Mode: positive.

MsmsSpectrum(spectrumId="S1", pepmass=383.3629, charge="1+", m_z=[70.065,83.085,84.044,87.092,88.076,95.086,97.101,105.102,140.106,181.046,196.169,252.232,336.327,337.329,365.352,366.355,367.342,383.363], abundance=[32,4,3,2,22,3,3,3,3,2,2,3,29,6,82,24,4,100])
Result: C23H47N2O2+; most likely C23H46N2O2 as [M+H]+. No structure assigned. Confidence 0.92. Observed at 12.3 min.
Fragment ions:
383.363: C23H47N2O2+ (precursor)
365.352: C23H45N2O+ (loss of H2O)
336.327: C22H42NO+ (loss of CH5NO)
105.102: C4H13N2O+
97.101: C7H13+
88.076: C4H10NO+
83.085: C6H11+
70.065: C4H8N+

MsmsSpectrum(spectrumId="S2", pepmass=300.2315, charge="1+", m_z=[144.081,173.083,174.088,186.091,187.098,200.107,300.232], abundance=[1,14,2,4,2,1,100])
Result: C20H30NO+; most likely C20H29NO as [M+H]+. No structure assigned. Likely class: Quinolines and derivatives. Confidence 0.95. Observed at 12.4 min.
Fragment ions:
300.232: C20H30NO+ (precursor)
200.107: C13H14NO+ (loss of C7H16)
186.091: C12H12NO+ (loss of C8H18)
173.083: C11H11NO+•
144.081: C10H10N+ (loss of C10H20O)
Ranked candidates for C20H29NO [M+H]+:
2-decyl-3-methyl-1H-quinolin-4-one, CCCCCCCCCCc1[nH]c2ccccc2c(=O)c1C (in silico), p=0.19
2-Undecyl-4(1H)-quinolinone, CCCCCCCCCCCc1cc(=O)c2ccccc2[nH]1, p=0.04
CCCCCCCCCCc1cc(OC)c2ccccc2n1, p=0.04
2-(6,7-dimethyloctyl)-3-methyl-1H-quinolin-4-one, Cc1c(CCCCCC(C)C(C)C)[nH]c2ccccc2c1=O, p=0.04
1-methyl-2-n-decylquinolin-4(1h)-one, CCCCCCCCCCc1cc(=O)c2ccccc2n1C, p=0.03
something else, p=0.66

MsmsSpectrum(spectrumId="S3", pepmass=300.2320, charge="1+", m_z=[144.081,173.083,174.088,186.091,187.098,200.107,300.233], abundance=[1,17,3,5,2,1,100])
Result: C20H30NO+; most likely C20H29NO as [M+H]+. No structure assigned. Likely class: Quinolines and derivatives. Confidence 0.95. Observed at 12.4 min.
Fragment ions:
300.233: C20H30NO+ (precursor)
200.107: C13H14NO+ (loss of C7H16)
186.091: C12H12NO+ (loss of C8H18)
173.083: C11H11NO+•
144.081: C10H10N+ (loss of C10H20O)
Ranked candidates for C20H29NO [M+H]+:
2-decyl-3-methyl-1H-quinolin-4-one, CCCCCCCCCCc1[nH]c2ccccc2c(=O)c1C (in silico), p=0.19
2-Undecyl-4(1H)-quinolinone, CCCCCCCCCCCc1cc(=O)c2ccccc2[nH]1, p=0.04
CCCCCCCCCCc1cc(OC)c2ccccc2n1, p=0.04
2-(6,7-dimethyloctyl)-3-methyl-1H-quinolin-4-one, Cc1c(CCCCCC(C)C(C)C)[nH]c2ccccc2c1=O, p=0.04
1-methyl-2-n-decylquinolin-4(1h)-one, CCCCCCCCCCc1cc(=O)c2ccccc2n1C, p=0.03
something else, p=0.66

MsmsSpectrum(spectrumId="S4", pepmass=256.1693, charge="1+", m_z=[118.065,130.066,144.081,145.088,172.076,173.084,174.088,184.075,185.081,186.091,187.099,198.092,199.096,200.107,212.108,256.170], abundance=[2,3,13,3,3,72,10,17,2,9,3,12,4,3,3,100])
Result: The ion is C17H22NO+. Likely class: Quinolines and derivatives. Confidence 1.00. Observed at 12.5 min.
Fragment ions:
256.170: C17H22NO+ (precursor)
212.108: C14H14NO+ (loss of C3H8)
200.107: C13H14NO+ (loss of C4H8)
198.092: C13H12NO+ (loss of C4H10)
186.091: C12H12NO+ (loss of C5H10)
184.075: C12H10NO+ (loss of C5H12)
173.084: C11H11NO+•
172.076: C11H10NO+ (loss of C6H12)
144.081: C10H10N+ (loss of C7H12O)

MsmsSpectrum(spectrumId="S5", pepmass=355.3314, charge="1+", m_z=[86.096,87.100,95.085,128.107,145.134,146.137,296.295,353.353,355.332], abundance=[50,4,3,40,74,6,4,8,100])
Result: C21H43N2O2+; most likely C21H42N2O2 as [M+H]+. No structure assigned. Likely class: Carboximidic acids and derivatives. Confidence 0.99. Observed at 12.5 min.
Fragment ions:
355.332: C21H43N2O2+ (precursor)
296.295: C19H38NO+ (loss of C2H5NO)
145.134: C7H17N2O+
128.107: C7H14NO+
86.096: C5H12N+
Ranked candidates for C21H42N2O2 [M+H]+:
CCCCCCCCCCCCCC(=O)NCCCCCNC(C)=O (in silico), p=0.20
something else, p=0.80

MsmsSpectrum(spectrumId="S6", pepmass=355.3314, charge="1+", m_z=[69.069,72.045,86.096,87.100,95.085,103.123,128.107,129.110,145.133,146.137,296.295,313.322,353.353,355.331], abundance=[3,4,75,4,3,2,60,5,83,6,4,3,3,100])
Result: C21H43N2O2+; most likely C21H42N2O2 as [M+H]+. No structure assigned. Likely class: Carboximidic acids and derivatives. Confidence 0.99. Observed at 12.5 min.
Fragment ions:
355.331: C21H43N2O2+ (precursor)
313.322: C19H41N2O+ (loss of C2H2O)
296.295: C19H38NO+ (loss of C2H5NO)
145.133: C7H17N2O+
128.107: C7H14NO+
95.085: C7H11+
86.096: C5H12N+
72.045: C3H6NO+
Ranked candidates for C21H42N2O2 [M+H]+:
CCCCCCCCCCCCCC(=O)NCCCCCNC(C)=O (in silico), p=0.20
something else, p=0.80

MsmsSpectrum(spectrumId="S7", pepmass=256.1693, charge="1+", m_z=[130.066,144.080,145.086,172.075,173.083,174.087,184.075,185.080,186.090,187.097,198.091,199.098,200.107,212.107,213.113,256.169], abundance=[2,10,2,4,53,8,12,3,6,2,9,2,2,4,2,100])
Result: The ion is C17H22NO+. Confidence 1.00. Observed at 12.5 min.
Fragment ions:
256.169: C17H22NO+ (precursor)
212.107: C14H14NO+ (loss of C3H8)
198.091: C13H12NO+ (loss of C4H10)
186.090: C12H12NO+ (loss of C5H10)
184.075: C12H10NO+ (loss of C5H12)
173.083: C11H11NO+•
172.075: C11H10NO+ (loss of C6H12)
144.080: C10H10N+ (loss of C7H12O)

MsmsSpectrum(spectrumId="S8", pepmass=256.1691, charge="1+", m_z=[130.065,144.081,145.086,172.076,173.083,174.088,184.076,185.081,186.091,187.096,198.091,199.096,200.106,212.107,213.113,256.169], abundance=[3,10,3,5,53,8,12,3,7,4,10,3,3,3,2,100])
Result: The ion is C17H22NO+. Likely class: Quinolines and derivatives. Confidence 1.00. Observed at 12.5 min.
Fragment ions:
256.169: C17H22NO+ (precursor)
212.107: C14H14NO+ (loss of C3H8)
200.106: C13H14NO+ (loss of C4H8)
198.091: C13H12NO+ (loss of C4H10)
186.091: C12H12NO+ (loss of C5H10)
184.076: C12H10NO+ (loss of C5H12)
173.083: C11H11NO+•
172.076: C11H10NO+ (loss of C6H12)
144.081: C10H10N+ (loss of C7H12O)
130.065: C9H8N+ (loss of C8H14O)

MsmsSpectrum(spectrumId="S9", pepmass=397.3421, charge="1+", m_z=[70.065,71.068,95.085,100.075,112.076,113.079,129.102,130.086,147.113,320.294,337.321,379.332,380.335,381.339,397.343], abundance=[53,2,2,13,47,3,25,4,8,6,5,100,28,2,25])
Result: C23H45N2O3+; most likely C23H44N2O3 as [M+H]+. No structure assigned. Likely class: Carboxylic acids and derivatives. Confidence 0.86. Observed at 12.6 min.
Fragment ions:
397.343: C23H45N2O3+ (precursor)
379.332: C23H43N2O2+ (loss of H2O)
337.321: C21H41N2O+ (loss of C2H4O2)
320.294: C21H38NO+ (loss of C2H7NO2)
147.113: C6H15N2O2+
129.102: C6H13N2O+
112.076: C6H10NO+
100.075: C5H10NO+
70.065: C4H8N+

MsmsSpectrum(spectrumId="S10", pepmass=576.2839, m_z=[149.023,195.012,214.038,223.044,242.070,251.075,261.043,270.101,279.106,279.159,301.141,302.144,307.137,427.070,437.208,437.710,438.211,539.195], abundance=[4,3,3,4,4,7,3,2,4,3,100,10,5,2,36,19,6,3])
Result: No annotation. Observed at 12.6 min.

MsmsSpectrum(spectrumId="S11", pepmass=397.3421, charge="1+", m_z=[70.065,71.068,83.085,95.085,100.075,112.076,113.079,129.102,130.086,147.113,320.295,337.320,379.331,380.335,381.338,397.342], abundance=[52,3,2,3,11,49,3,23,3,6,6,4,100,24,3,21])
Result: C23H45N2O3+; most likely C23H44N2O3 as [M+H]+. No structure assigned. Likely class: Carboxylic acids and derivatives. Confidence 0.86. Observed at 12.6 min.
Fragment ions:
397.342: C23H45N2O3+ (precursor)
379.331: C23H43N2O2+ (loss of H2O)
337.320: C21H41N2O+ (loss of C2H4O2)
320.295: C21H38NO+ (loss of C2H7NO2)
147.113: C6H15N2O2+
129.102: C6H13N2O+
112.076: C6H10NO+
100.075: C5H10NO+
70.065: C4H8N+

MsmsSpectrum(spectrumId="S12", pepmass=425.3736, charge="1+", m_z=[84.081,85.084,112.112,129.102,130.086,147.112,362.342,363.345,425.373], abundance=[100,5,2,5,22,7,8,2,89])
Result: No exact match. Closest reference: a known compound, CCCCCCCCCCCCCCC(=O)NC(CCCCN)C(=O)O ([M+H]+ 371.3268), shifted by +54.0470 (+C4H6). Formula C25H48N2O3, [M+H]+. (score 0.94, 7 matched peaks). Observed at 12.6 min.
Fragment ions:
425.373: C25H49N2O3+ (precursor)
362.342: C24H44NO+ (loss of CH5NO2)
147.112: C6H15N2O2+
130.086: C6H12NO2+
129.102: C6H13N2O+
84.081: C5H10N+

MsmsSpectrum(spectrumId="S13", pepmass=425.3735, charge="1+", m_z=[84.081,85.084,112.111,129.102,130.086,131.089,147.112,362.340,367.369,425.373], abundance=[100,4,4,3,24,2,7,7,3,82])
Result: C25H49N2O3+; most likely C25H48N2O3 as [M+H]+. No structure assigned. Likely class: Carboxylic acids and derivatives. Confidence 0.97. Observed at 12.6 min.
Fragment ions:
425.373: C25H49N2O3+ (precursor)
362.340: C24H44NO+ (loss of CH5NO2)
147.112: C6H15N2O2+
130.086: C6H12NO2+
84.081: C5H10N+

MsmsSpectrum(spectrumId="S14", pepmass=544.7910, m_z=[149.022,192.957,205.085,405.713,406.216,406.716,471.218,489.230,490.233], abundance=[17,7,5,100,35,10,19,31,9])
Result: No confident match or formula. Observed at 12.6 min.

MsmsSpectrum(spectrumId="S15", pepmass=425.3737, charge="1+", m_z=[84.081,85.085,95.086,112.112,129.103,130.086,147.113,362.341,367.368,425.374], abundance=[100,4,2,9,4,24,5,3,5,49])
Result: C25H49N2O3+; most likely C25H48N2O3 as [M+H]+. No structure assigned. Likely class: Carboxylic acids and derivatives. Confidence 0.97. Observed at 12.7 min.
Fragment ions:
425.374: C25H49N2O3+ (precursor)
367.368: C23H47N2O+ (loss of C2H2O2)
147.113: C6H15N2O2+
130.086: C6H12NO2+
112.112: C7H14N+
84.081: C5H10N+

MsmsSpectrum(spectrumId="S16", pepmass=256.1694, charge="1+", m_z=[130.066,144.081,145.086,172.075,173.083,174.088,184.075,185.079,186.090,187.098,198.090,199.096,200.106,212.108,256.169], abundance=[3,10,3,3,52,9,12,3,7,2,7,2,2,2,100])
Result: The ion is C17H22NO+. Likely class: Quinolines and derivatives. Confidence 1.00. Observed at 12.7 min.
Fragment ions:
256.169: C17H22NO+ (precursor)
212.108: C14H14NO+ (loss of C3H8)
198.090: C13H12NO+ (loss of C4H10)
186.090: C12H12NO+ (loss of C5H10)
184.075: C12H10NO+ (loss of C5H12)
173.083: C11H11NO+•
172.075: C11H10NO+ (loss of C6H12)
144.081: C10H10N+ (loss of C7H12O)
130.066: C9H8N+ (loss of C8H14O)

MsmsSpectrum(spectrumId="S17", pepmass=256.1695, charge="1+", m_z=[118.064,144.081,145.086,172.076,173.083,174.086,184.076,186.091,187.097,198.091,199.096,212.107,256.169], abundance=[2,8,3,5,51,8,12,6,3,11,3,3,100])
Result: The ion is C17H22NO+. Confidence 1.00. Observed at 12.7 min.
Fragment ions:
256.169: C17H22NO+ (precursor)
212.107: C14H14NO+ (loss of C3H8)
198.091: C13H12NO+ (loss of C4H10)
186.091: C12H12NO+ (loss of C5H10)
184.076: C12H10NO+ (loss of C5H12)
173.083: C11H11NO+•
172.076: C11H10NO+ (loss of C6H12)
144.081: C10H10N+ (loss of C7H12O)

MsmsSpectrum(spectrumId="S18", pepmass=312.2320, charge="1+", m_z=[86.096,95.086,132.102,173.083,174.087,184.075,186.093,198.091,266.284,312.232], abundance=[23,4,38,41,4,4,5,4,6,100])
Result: C21H30NO+; most likely C21H29NO as [M+H]+. No structure assigned. Likely class: Quinolines and derivatives. Confidence 0.94. Observed at 12.7 min.
Fragment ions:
312.232: C21H30NO+ (precursor)
198.091: C13H12NO+ (loss of C8H18)
184.075: C12H10NO+ (loss of C9H20)
173.083: C11H11NO+•
95.086: C7H11+
86.096: C5H12N+
Ranked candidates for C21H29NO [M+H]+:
CCCCCCCCC=CCc1[nH]c2ccccc2c(=O)c1C, p=0.34
CCCCCCCC=CCCc1cc(=O)c2ccccc2n1C (in silico), p=0.06
something else, p=0.60

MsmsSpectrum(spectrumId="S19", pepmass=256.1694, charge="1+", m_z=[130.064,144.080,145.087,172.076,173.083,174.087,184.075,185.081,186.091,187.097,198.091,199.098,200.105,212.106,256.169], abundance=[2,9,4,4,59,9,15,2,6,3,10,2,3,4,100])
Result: The ion is C17H22NO+. Likely class: Quinolines and derivatives. Confidence 1.00. Observed at 12.8 min.
Fragment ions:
256.169: C17H22NO+ (precursor)
212.106: C14H14NO+ (loss of C3H8)
198.091: C13H12NO+ (loss of C4H10)
186.091: C12H12NO+ (loss of C5H10)
184.075: C12H10NO+ (loss of C5H12)
173.083: C11H11NO+•
172.076: C11H10NO+ (loss of C6H12)
144.080: C10H10N+ (loss of C7H12O)

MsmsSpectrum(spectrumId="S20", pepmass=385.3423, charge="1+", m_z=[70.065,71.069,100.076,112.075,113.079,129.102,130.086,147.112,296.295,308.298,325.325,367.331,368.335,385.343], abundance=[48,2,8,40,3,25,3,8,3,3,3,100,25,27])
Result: C22H45N2O3+; most likely C22H44N2O3 as [M+H]+. No structure assigned. Likely class: Carboxylic acids and derivatives. Confidence 0.95. Observed at 12.8 min.
Fragment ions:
385.343: C22H45N2O3+ (precursor)
367.331: C22H43N2O2+ (loss of H2O)
147.112: C6H15N2O2+
129.102: C6H13N2O+
112.075: C6H10NO+
100.076: C5H10NO+
70.065: C4H8N+

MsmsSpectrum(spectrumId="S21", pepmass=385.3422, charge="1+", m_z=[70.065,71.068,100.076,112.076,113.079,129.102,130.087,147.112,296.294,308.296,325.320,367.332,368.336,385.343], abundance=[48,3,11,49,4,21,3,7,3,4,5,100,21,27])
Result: C22H45N2O3+; most likely C22H44N2O3 as [M+H]+. No structure assigned. Likely class: Carboxylic acids and derivatives. Confidence 0.95. Observed at 12.8 min.
Fragment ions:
385.343: C22H45N2O3+ (precursor)
367.332: C22H43N2O2+ (loss of H2O)
325.320: C20H41N2O+ (loss of C2H4O2)
308.296: C20H38NO+ (loss of C2H7NO2)
147.112: C6H15N2O2+
129.102: C6H13N2O+
112.076: C6H10NO+
100.076: C5H10NO+
70.065: C4H8N+

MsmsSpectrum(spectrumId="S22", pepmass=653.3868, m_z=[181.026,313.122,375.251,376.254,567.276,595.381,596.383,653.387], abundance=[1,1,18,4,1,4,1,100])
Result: Not annotated. Observed at 12.9 min.

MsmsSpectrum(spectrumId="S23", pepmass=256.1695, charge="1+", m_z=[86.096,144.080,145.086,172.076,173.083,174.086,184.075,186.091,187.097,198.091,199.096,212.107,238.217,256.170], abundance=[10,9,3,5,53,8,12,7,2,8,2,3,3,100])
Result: The ion is C17H22NO+. Likely class: Quinolines and derivatives. Confidence 1.00. Observed at 13.0 min.
Fragment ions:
256.170: C17H22NO+ (precursor)
212.107: C14H14NO+ (loss of C3H8)
198.091: C13H12NO+ (loss of C4H10)
186.091: C12H12NO+ (loss of C5H10)
184.075: C12H10NO+ (loss of C5H12)
173.083: C11H11NO+•
172.076: C11H10NO+ (loss of C6H12)
144.080: C10H10N+ (loss of C7H12O)
86.096: C5H12N+ (loss of C12H10O)

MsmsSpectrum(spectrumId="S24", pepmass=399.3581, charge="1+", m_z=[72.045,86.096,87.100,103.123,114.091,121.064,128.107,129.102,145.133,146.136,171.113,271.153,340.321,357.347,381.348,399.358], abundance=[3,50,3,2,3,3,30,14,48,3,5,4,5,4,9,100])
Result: C23H47N2O3+; most likely C23H46N2O3 as [M+H]+. No structure assigned. Confidence 0.99. Observed at 13.0 min.
Fragment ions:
399.358: C23H47N2O3+ (precursor)
381.348: C23H45N2O2+ (loss of H2O)
357.347: C21H45N2O2+ (loss of C2H2O)
340.321: C21H42NO2+ (loss of C2H5NO)
171.113: C8H15N2O2+
145.133: C7H17N2O+
129.102: C6H13N2O+
128.107: C7H14NO+
121.064: C8H9O+
114.091: C6H12NO+
103.123: C5H15N2+
86.096: C5H12N+
72.045: C3H6NO+
Ranked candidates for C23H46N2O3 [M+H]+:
CCCCCCCCCCCCCCC(O)C(=O)NCCCCCNC(C)=O (in silico), p=0.11
CCCCCCCCCCCCCC(O)CC(=O)NCCCCCNC(C)=O (in silico), p=0.07
something else, p=0.82

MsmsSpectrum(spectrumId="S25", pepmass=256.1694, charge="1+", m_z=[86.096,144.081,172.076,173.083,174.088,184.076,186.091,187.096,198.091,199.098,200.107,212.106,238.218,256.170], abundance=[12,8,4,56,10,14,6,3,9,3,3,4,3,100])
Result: Neutral formula C17H21NO ([M+H]+); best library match 2-(2-Heptenyl)-3-methyl-4-quinolinol, SMILES CCCCC=CCc1[nH]c2ccccc2c(=O)c1C. (Organoheterocyclic compounds / Quinolines and derivatives). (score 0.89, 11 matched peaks). Observed at 13.0 min.
Fragment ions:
256.170: C17H22NO+ (precursor)
212.106: C14H14NO+ (loss of C3H8)
200.107: C13H14NO+ (loss of C4H8)
198.091: C13H12NO+ (loss of C4H10)
186.091: C12H12NO+ (loss of C5H10)
184.076: C12H10NO+ (loss of C5H12)
173.083: C11H11NO+•
172.076: C11H10NO+ (loss of C6H12)
144.081: C10H10N+ (loss of C7H12O)

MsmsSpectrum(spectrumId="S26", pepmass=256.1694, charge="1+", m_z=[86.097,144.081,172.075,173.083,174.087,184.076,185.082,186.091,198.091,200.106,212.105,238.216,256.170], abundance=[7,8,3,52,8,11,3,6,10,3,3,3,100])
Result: The ion is C17H22NO+. Likely class: Quinolines and derivatives. Confidence 1.00. Observed at 13.0 min.
Fragment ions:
256.170: C17H22NO+ (precursor)
200.106: C13H14NO+ (loss of C4H8)
198.091: C13H12NO+ (loss of C4H10)
186.091: C12H12NO+ (loss of C5H10)
184.076: C12H10NO+ (loss of C5H12)
173.083: C11H11NO+•
172.075: C11H10NO+ (loss of C6H12)
144.081: C10H10N+ (loss of C7H12O)
86.097: C5H12N+ (loss of C12H10O)

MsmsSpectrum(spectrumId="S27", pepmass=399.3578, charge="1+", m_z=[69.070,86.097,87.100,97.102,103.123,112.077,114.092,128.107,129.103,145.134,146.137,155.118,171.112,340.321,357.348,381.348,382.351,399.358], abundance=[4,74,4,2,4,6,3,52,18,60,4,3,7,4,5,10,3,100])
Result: C23H47N2O3+; most likely C23H46N2O3 as [M+H]+. No structure assigned. Confidence 0.99. Observed at 13.0 min.
Fragment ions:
399.358: C23H47N2O3+ (precursor)
381.348: C23H45N2O2+ (loss of H2O)
357.348: C21H45N2O2+ (loss of C2H2O)
340.321: C21H42NO2+ (loss of C2H5NO)
171.112: C8H15N2O2+
145.134: C7H17N2O+
129.103: C6H13N2O+
128.107: C7H14NO+
112.077: C6H10NO+
103.123: C5H15N2+
86.097: C5H12N+
69.070: C5H9+
Ranked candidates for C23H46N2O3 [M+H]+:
CCCCCCCCCCCCCCC(O)C(=O)NCCCCCNC(C)=O (in silico), p=0.11
CCCCCCCCCCCCCC(O)CC(=O)NCCCCCNC(C)=O (in silico), p=0.07
something else, p=0.82

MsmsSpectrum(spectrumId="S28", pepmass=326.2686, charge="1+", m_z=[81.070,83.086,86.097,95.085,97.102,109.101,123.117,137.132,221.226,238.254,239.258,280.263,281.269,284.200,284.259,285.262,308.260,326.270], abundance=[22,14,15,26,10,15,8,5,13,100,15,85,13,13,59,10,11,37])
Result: C19H36NO3+; most likely C19H35NO3 as [M+H]+. No structure assigned. Likely class: Carboxylic acids and derivatives. Confidence 0.91. Observed at 13.1 min.
Fragment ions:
326.270: C19H36NO3+ (precursor)
308.260: C19H34NO2+ (loss of H2O)
284.259: C17H34NO2+ (loss of C2H2O)
280.263: C18H34NO+ (loss of CH2O2)
238.254: C16H32N+ (loss of C3H4O3)
221.226: C16H29+ (loss of C3H7NO3)
137.132: C10H17+ (loss of C9H19NO3)
123.117: C9H15+
109.101: C8H13+
97.102: C7H13+
95.085: C7H11+
86.097: C5H12N+
83.086: C6H11+
81.070: C6H9+
Ranked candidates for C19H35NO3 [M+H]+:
CCCCCCC=CCCCCCCCC(NC(C)=O)C(=O)O (in silico), p=0.12
something else, p=0.88

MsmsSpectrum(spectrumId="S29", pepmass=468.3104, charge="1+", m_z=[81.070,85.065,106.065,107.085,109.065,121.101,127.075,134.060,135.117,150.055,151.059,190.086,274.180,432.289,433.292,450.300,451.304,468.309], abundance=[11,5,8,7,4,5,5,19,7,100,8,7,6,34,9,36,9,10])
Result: The ion is C29H42NO4+. Likely class: Prenol lipids. Confidence 0.99. Observed at 13.1 min.
Fragment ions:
468.309: C29H42NO4+ (precursor)
450.300: C29H40NO3+ (loss of H2O)
432.289: C29H38NO2+ (loss of 2 H2O)
274.180: C17H24NO2+ (loss of C12H18O2)
190.086: C11H12NO2+
150.055: C8H8NO2+
135.117: C10H15+
134.060: C8H8NO+
127.075: C7H11O2+
121.101: C9H13+
107.085: C8H11+
106.065: C7H8N+
85.065: C5H9O+
81.070: C6H9+

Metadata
Organism: Burkholderia
Instrument: impact
Preparation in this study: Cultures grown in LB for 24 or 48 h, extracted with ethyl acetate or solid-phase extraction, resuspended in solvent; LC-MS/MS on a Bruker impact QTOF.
This injection: medium: LB; time: 48 h; extract: ethyl acetate
Title: Burkholderia trimethoprim LB
